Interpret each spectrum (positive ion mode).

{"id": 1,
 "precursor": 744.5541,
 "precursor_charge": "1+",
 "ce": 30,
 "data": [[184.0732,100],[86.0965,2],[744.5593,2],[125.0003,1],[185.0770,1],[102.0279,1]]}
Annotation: Ion formula C41H79NO8P+; adduct and structure open. Class: Glycerophospholipids. Retention time: 570 s.
Peak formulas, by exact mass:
- 744.5593 C41H79NO8P+ (precursor)
- 184.0732 C5H15NO4P+

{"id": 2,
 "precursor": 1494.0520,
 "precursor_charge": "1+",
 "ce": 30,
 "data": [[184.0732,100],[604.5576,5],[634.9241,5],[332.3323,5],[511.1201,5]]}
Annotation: No annotation. Retention time: 571 s.

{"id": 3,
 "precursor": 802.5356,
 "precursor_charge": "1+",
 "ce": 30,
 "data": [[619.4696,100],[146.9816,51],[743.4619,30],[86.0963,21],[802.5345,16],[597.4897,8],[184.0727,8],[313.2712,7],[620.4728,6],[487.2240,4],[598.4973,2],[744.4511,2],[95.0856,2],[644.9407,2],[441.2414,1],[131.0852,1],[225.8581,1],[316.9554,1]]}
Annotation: Ion C44H78NNaO8P+, likely [M+Na]+ of C44H78NO8P; structure open. Class: Glycerophospholipids. Retention time: 565 s.
Peak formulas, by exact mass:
- 802.5345 C44H78NNaO8P+ (precursor)
- 743.4619 C41H69NaO8P+
- 146.9816 C2H5NaO4P+
- 86.0963 C5H12N+

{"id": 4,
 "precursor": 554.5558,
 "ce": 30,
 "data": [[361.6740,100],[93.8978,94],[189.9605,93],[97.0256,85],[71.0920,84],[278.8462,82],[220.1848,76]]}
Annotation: No annotation. Retention time: 571 s.

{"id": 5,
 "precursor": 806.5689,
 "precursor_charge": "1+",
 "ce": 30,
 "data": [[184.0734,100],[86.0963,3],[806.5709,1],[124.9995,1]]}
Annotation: Lipid PC 38:6 (C46H80NO8P, [M+H]+); chains and positions are not fixed. Retention time: 568 s.
Peak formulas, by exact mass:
- 806.5709 C46H81NO8P+ (precursor)
- 184.0734 C5H15NO4P+

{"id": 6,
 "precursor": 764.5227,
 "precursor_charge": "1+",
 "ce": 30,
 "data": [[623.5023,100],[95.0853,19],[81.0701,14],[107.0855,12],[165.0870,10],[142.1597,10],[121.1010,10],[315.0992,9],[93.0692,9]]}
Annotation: PE 38:6, C43H74NO8P, [M+H]+; phosphatidylethanolamine by its class-specific fragments. Retention time: 568 s.
Peak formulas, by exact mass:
- 623.5023 C41H67O4+
- 315.0992 C14H20O6P+
- 142.1597 C9H20N+
- 121.1010 C9H13+
- 107.0855 C8H11+
- 95.0853 C7H11+
- 93.0692 C7H9+
- 81.0701 C6H9+

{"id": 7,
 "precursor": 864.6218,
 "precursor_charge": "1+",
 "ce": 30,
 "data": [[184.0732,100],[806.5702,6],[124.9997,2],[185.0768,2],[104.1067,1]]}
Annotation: Not annotated. Retention time: 567 s.

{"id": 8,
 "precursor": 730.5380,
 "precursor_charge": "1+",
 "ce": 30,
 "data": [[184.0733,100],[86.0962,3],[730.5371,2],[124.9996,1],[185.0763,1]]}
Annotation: Ion formula C40H77NO8P+; adduct and structure open. Class: Glycerophospholipids. Retention time: 567 s.
Peak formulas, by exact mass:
- 730.5371 C40H77NO8P+ (precursor)
- 184.0733 C5H15NO4P+

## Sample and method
MS platform: Thermo Orbitrap ID-X Tribrid
Study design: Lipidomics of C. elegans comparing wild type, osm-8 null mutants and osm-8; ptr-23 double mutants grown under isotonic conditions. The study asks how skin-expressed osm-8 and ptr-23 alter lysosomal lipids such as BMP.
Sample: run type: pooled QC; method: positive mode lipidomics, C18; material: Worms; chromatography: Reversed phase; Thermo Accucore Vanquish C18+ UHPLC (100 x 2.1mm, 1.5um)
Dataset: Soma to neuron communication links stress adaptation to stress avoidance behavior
